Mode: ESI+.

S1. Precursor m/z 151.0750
51.912	5
68.939	6
68.943	9
68.947	9
68.955	13
68.958	11
68.963	12
68.971	16
68.976	14
68.991	11
68.995	6
68.998	10
69.004	9
69.009	7
69.021	7
69.028	10
69.033	6 <C4H5O+ (C5H6O lost)>
69.045	11
69.050	6
69.062	8
69.078	6
69.083	6
91.864	6
91.874	6
91.883	8
91.910	9
91.936	7
91.960	7
95.085	34 <C7H11+ (C2O2 lost)>
105.070	6 <C8H9+ (CH2O2 lost)>
107.085	7 <C8H11+ (CO2 lost)>
109.064	6 <C7H9O+ (C2H2O lost)>
123.080	100 <C8H11O+ (CO lost)>
123.116	9
133.065	8 <C9H9O+ (H2O lost)>
143.036	8
Assignment: The ion is C9H11O2+. (p = 0.99). Eluted at 488 s.
Ranked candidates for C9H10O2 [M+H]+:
6% 2-Ethyl-4-(2-furanyl)-2-propenal, CCC(C=O)=Cc1ccco1
5% 3,3-dimethyl-6-oxocyclohexa-1,4-diene-1-carbaldehyde, CC1(C)C=CC(=O)C(C=O)=C1
89% none of these

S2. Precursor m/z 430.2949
143.040	5
156.986	2
180.101	27 <C10H14NO2+>
191.779	4
262.789	3
282.799	2
305.186	8
307.695	3
316.713	3
316.895	2
319.241	8 <C24H31+>
337.252	29 <C24H33O+ (C2H7NO3 lost)>
341.373	2
343.239	5
348.935	3
353.233	3
355.263	5 <C24H35O2+ (C2H5NO2 lost)>
412.283	100 <C26H38NO3+ (H2O lost)>
Assignment: The ion is C26H40NO4+. (p = 1.00). Eluted at 513 s.

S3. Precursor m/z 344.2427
91.865	4
91.872	5
91.878	3
91.905	2
91.916	3
91.924	2
91.930	3
91.939	2
123.116	3
143.037	3
147.117	8 <C11H15+>
155.143	32 <C10H19O+>
157.049	3
165.127	5 <C11H17O+>
183.138	100 <C11H19O2+>
190.854	2
190.904	2
190.926	3
190.995	15
191.065	3
191.788	2
191.833	3
262.794	4
285.169	36 <C15H25O5+ (C3H9N lost)>
316.882	2
326.235	3
Assignment: The ion is C18H34NO5+. (p = 0.99). Eluted at 432 s.

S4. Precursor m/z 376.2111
91.877	2
91.887	2
91.913	2
91.939	3
143.035	3
156.065	3
158.081	8 <C7H12NO3+>
165.090	21 <C10H13O2+>
170.117	5 <C9H16NO2+>
177.091	8 <C11H13O2+>
191.772	3
200.127	4 <C10H18NO3+>
203.106	2
205.122	6 <C13H17O2+>
212.128	3
224.127	3
262.789	3
273.148	6 <C17H21O3+>
273.184	9 <C18H25O2+>
283.169	14 <C19H23O2+ (C2H7NO3 lost)>
301.179	100 <C19H25O3+ (C2H5NO2 lost)>
307.678	2
330.208	3
341.414	2
343.233	3
358.201	60 <C21H28NO4+ (H2O lost)>
Assignment: Likely formula C21H29NO5 ([M+H]+, ion C21H30NO5+). (p = 0.74). Eluted at 509 s.

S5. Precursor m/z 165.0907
51.913	4
68.930	6
68.933	6
68.940	3
68.948	12
68.954	5
68.958	10
68.964	4
68.968	5
68.976	8
68.982	8
68.987	6
68.994	5
69.007	5
69.011	5
69.015	5
69.019	4
69.023	3
69.028	4
69.032	6
69.036	3
69.049	3
69.052	3
69.057	3
69.073	3
91.860	3
91.886	3
91.913	4
91.918	3
109.101	21 <C8H13+ (C2O2 lost)>
119.085	10 <C9H11+ (CH2O2 lost)>
137.059	3
137.096	100 <C9H13O+ (CO lost)>
143.037	4
147.080	4 <C10H11O+ (H2O lost)>
147.116	3
Assignment: The ion is C10H13O2+. (p = 1.00). Eluted at 452 s.

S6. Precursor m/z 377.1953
91.859	9
91.884	6
91.906	6
91.931	6
143.034	7 <C6H7O4+>
163.111	9 <C11H15O+>
173.096	5 <C12H13O+>
201.128	5 <C14H17O+>
215.141	6
223.149	5
239.142	6 <C17H19O+>
241.158	9 <C17H21O+>
249.163	5 <C19H21+>
251.142	6 <C18H19O+>
251.178	5 <C19H23+>
261.165	9
262.793	7
267.174	22 <C19H23O+>
269.189	21 <C19H25O+>
270.161	5
277.158	10 <C20H21O+>
279.174	26 <C20H23O+ (CH6O5 lost)>
285.185	17 <C19H25O2+ (C2H4O4 lost)>
295.169	35 <C20H23O2+ (CH6O4 lost)>
297.184	48 <C20H25O2+ (CH4O4 lost)>
305.152	12 <C21H21O2+ (H8O4 lost)>
307.681	6
313.141	5
313.179	45 <C20H25O3+ (CH2O2 + H2O lost)>
315.195	46 <C20H27O3+ (CH2O3 lost)>
323.164	28 <C21H23O3+ (3 H2O lost)>
341.174	76 <C21H25O4+ (2 H2O lost)>
341.418	22
343.245	6
348.936	6
359.185	100 <C21H27O5+ (H2O lost)>
Assignment: Likely formula C21H28O6 ([M+H]+, ion C21H29O6+). (p = 0.92). Eluted at 439 s.
Ranked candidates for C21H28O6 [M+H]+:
11% CC12CCC(=O)C=C1CCC1C2C(O)CC2(C)C1CCC2(O)C(=O)C(=O)O (in silico)
89% none of these

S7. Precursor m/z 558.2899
143.024	4
173.058	4
262.795	3
316.732	2
329.210	8 <C21H29O3+>
343.242	3
347.221	45 <C21H31O4+>
348.896	3
353.180	7 <C15H29O9+>
365.231	100 <C21H33O5+>
467.190	8
474.889	3
480.714	9
497.720	3
505.243	7 <C27H37O9+ (2 H2O + NH3 lost)>
523.252	27 <C27H39O10+ (H2O + NH3 lost)>
541.263	15 <C27H41O11+ (NH3 lost)>
Assignment: Likely formula C27H40O11 ([M+NH4]+, ion C27H44NO11+). (p = 0.91). Eluted at 422 s.
Ranked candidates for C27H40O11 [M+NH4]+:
5% CC12CCC(O)CC1CCC1C2C(=O)CC2(C)C1CCC2(O)C(=O)COC1OC(C(=O)O)C(O)C(O)C1O
5% CC12CCC(OC3OC(C(=O)O)C(O)C(O)C3O)CC1CCC1C2C(=O)CC2(C)C1CCC2(O)C(=O)CO
90% none of these

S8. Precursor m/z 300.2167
85.028	3
111.117	10 <C8H15+>
121.101	4 <C9H13+>
139.111	48 <C9H15O+>
157.122	7 <C9H17O2+>
171.065	12 <C8H11O4+>
241.143	100 <C13H21O4+ (C3H9N lost)>
Assignment: The ion is C16H30NO4+. (p = 0.99). Eluted at 424 s.

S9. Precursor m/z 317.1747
76.918	3
85.941	2
91.865	7
91.881	4
91.890	6
91.897	4
91.902	4
91.914	4
91.923	3
91.929	5
91.935	4
91.943	2
91.954	4
91.981	3
139.111	7 <C9H15O+>
143.028	7
144.148	3
147.080	6 <C10H11O+>
155.160	3
156.974	4
161.095	3
168.188	3
179.070	75 <C10H11O3+>
191.070	11 <C11H11O3+>
191.856	4
191.869	3
203.070	4 <C12H11O3+>
203.251	3
219.101	100 <C13H15O3+ (C6H10O lost)>
262.795	7
281.199	3
299.164	42 <C19H23O3+ (H2O lost)>
299.201	12
302.154	3
307.670	6
Assignment: The ion is C19H25O4+. (p = 1.00). Eluted at 515 s.

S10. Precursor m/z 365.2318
121.064	2
149.132	4 <C11H17+>
185.132	4 <C14H17+>
251.179	4 <C19H23+>
263.180	3
269.190	100 <C19H25O+ (C2H8O4 lost)>
275.180	2
281.189	4
287.200	5 <C19H27O2+ (C2H6O3 lost)>
293.189	12 <C21H25O+ (H8O4 lost)>
299.200	4
311.200	23 <C21H27O2+ (3 H2O lost)>
317.211	7 <C20H29O3+ (CH4O2 lost)>
329.211	39 <C21H29O3+ (2 H2O lost)>
335.221	8 <C20H31O4+ (CH2O lost)>
347.221	87 <C21H31O4+ (H2O lost)>
Assignment: The ion is C21H33O5+. (p = 1.00). Eluted at 420 s.

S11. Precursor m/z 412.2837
143.035	4
158.079	2
191.771	6
191.797	3
199.148	3
209.131	5 <C16H17+>
227.143	3
262.802	4
295.209	2
307.684	3
309.258	2
316.716	2
319.241	43 <C24H31+ (C2H7NO3 lost)>
332.222	3
337.252	100 <C24H33O+ (C2H5NO2 lost)>
343.252	4
348.927	2
353.209	2
394.276	4
Assignment: The ion is C26H38NO3+. (p = 0.99). Eluted at 449 s.

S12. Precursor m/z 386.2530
119.085	8 <C9H11+>
129.069	3
133.101	11 <C10H13+>
135.117	3
141.091	3
143.039	6
144.101	4
147.117	5 <C11H15+>
161.132	100 <C12H17+>
168.195	3
170.971	3
171.116	19 <C13H15+>
173.080	2
179.143	97 <C12H19O+>
189.127	33 <C13H17O+>
191.780	6
191.822	3
197.152	5 <C12H21O2+>
207.137	65 <C13H19O2+>
224.938	2
225.148	17 <C13H21O3+>
238.049	3
262.800	7
281.174	52 <C16H25O4+>
283.062	2
307.692	5
309.169	39 <C17H25O5+ (C3H11NO lost)>
316.726	3
316.766	4
317.170	2
327.179	12 <C17H27O6+ (C3H9N lost)>
341.382	4
343.250	5
348.924	3
353.216	4
381.934	2
Assignment: The ion is C20H36NO6+. (p = 0.99). Eluted at 426 s.

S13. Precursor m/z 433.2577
113.010	5
123.143	7
143.036	14
150.036	5
156.982	8
168.192	8
170.960	5
170.976	10
175.814	6
191.772	22
191.860	10
255.210	81 <C19H27+>
257.226	64 <C19H29+>
262.798	10
269.226	24 <C20H29+>
271.949	5
307.685	11
316.805	9
316.916	7
320.917	23
322.914	12
341.336	7
343.245	13
348.931	6
359.301	7
360.879	6
361.213	7
369.243	7 <C24H33O3+ (CH2O2 + H2O lost)>
387.256	9
397.236	24 <C25H33O4+ (2 H2O lost)>
415.246	100 <C25H35O5+ (H2O lost)>
415.305	13
425.948	6
Assignment: The ion is C25H37O6+. (p = 0.99). Eluted at 510 s.

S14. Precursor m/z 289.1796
68.936	6
68.940	10
68.957	14
68.961	6
68.966	8
68.970	9
68.977	6
68.983	6
68.988	9
68.994	5
69.000	6
69.004	5
69.008	4
69.016	7
69.025	5
69.032	5 <C4H5O+>
69.035	5
69.042	5
91.871	5
91.895	6
91.906	5
91.921	5
143.031	7
151.075	14 <C9H11O2+>
151.111	5 <C10H15O+>
163.075	30 <C10H11O2+>
175.075	11 <C11H11O2+>
177.091	7 <C11H13O2+>
189.090	18 <C12H13O2+>
191.106	79 <C12H15O2+ (C6H10O lost)>
193.085	18 <C11H13O3+ (C7H12 lost)>
203.106	4 <C13H15O2+ (C5H10O lost)>
261.184	6 <C17H25O2+ (CO lost)>
262.799	5
271.169	100 <C18H23O2+ (H2O lost)>
271.205	5
Assignment: The ion is C18H25O3+. (p = 0.99). Eluted at 491 s.

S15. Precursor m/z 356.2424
85.028	10 <C4H5O2+>
91.884	3
91.889	3
91.897	2
91.904	4
91.920	3
91.925	2
91.946	4
91.951	2
93.069	4
107.085	7 <C8H11+>
133.101	5 <C10H13+>
135.116	49 <C10H15+>
143.031	4
144.102	4
145.049	2
149.132	6 <C11H17+>
151.112	3
153.127	100 <C10H17O+>
177.127	13 <C12H17O+>
191.775	4
191.900	3
195.138	13 <C12H19O2+>
197.080	60 <C10H13O4+>
213.149	2
232.116	2
256.154	8 <C13H22NO4+>
262.782	3
279.159	18 <C16H23O4+ (C3H11NO lost)>
286.011	3
297.169	20 <C16H25O5+ (C3H9N lost)>
307.671	3
316.843	2
341.389	2
343.222	2
348.934	3
Assignment: The ion is C19H34NO5+. (p = 0.97). Eluted at 479 s.

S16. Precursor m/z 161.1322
68.923	3
68.928	2
68.932	3
68.939	4
68.943	3
68.948	5
68.956	3
68.961	3
68.964	5
68.970	4
68.975	4
68.980	3
68.989	2
68.997	3
69.007	3
69.014	3
69.018	2
69.023	2
69.032	2
69.035	3
69.051	2
70.921	3
81.070	7 <C6H9+ (C6H8 lost)>
91.054	12 <C7H7+ (C5H10 lost)>
91.863	3
91.874	2
91.899	2
91.922	2
93.070	7 <C7H9+ (C5H8 lost)>
95.085	5 <C7H11+ (C5H6 lost)>
105.070	48 <C8H9+ (C4H8 lost)>
107.085	2
119.085	100 <C9H11+ (C3H6 lost)>
133.101	89 <C10H13+ (C2H4 lost)>
143.030	3
156.976	2
Assignment: The ion is C12H17+. (p = 1.00). Eluted at 502 s.
Ranked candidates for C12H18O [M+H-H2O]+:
13% 1-ethenyl-2-methyl-5-prop-1-en-2-ylcyclohex-2-en-1-ol, C=CC1(O)CC(C(=C)C)CC=C1C
13% CC1(C)C2CC=C(C3(O)CC3)C1C2
7% 3-(6,6-dimethyl-2-bicyclo[3.1.1]hept-2-enyl)prop-2-en-1-ol, CC1(C)C2CC=C(C=CCO)C1C2
7% 2-ethenyl-6-ethylidenebicyclo[2.2.2]octan-2-ol, C=CC1(O)CC2CCC1C(=CC)C2
60% none of these

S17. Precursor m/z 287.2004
68.939	3
68.943	3
68.953	3
68.958	6
68.963	4
68.975	5
68.979	6
68.990	4
69.012	3
69.028	4
69.037	3
69.045	3
69.061	3
143.031	3
145.101	3
149.132	3
159.080	10 <C11H11O+>
161.096	6 <C11H13O+>
169.101	3
173.132	5 <C13H17+>
177.067	38
185.131	4
187.111	7 <C13H15O+>
191.107	3
195.116	6
203.142	3
205.121	5 <C13H17O2+ (C6H10 lost)>
209.132	7 <C16H17+ (C3H10O2 lost)>
211.148	11 <C16H19+ (C3H8O2 lost)>
213.125	3
227.118	6
227.179	3
229.158	100 <C16H21O+ (C3H6O lost)>
241.195	7 <C18H25+ (CH2O2 lost)>
251.179	28 <C19H23+ (2 H2O lost)>
269.190	84 <C19H25O+ (H2O lost)>
Assignment: Likely formula C19H26O2 ([M+H]+, ion C19H27O2+). (p = 0.90). Eluted at 440 s.

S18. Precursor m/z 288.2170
68.926	4
68.938	6
68.943	7
68.955	8
68.960	11
68.964	7
68.967	8
68.972	5
68.977	5
68.981	6
68.987	4
68.990	7
68.996	5 <C3HO2+>
69.001	6
69.019	6
69.026	5
69.035	4
69.037	4
69.043	5
69.046	4
69.052	4
70.921	4
85.028	19 <C4H5O2+>
91.875	4
91.898	5
91.924	5
91.932	5
91.949	4
127.111	7 <C8H15O+>
143.034	5 <C6H7O4+>
178.070	8
191.768	6
191.787	4
203.070	31
229.143	100 <C12H21O4+ (C3H9N lost)>
262.799	5
Assignment: The ion is C15H30NO4+. (p = 1.00). Eluted at 442 s.

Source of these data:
Organism or sample type: Homo sapiens
Acquired on: LTQ Orbitrap
Study design: Postprandial urine metabolomics in a randomized, single-blinded, two-arm trial of bilberry (Vaccinium myrtillus) and blueberry (Vaccinium corymbosum) supplements. Urine was collected at baseline and several times after intake to follow metabolite kinetics. The data were used to test feature-based molecular networking with nutrition-specific spectral libraries.
Treatment: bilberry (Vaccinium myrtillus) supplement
Time: 120 min
Material: urine
Method: positive ionization, DDA, LTQ Orbitrap
Project: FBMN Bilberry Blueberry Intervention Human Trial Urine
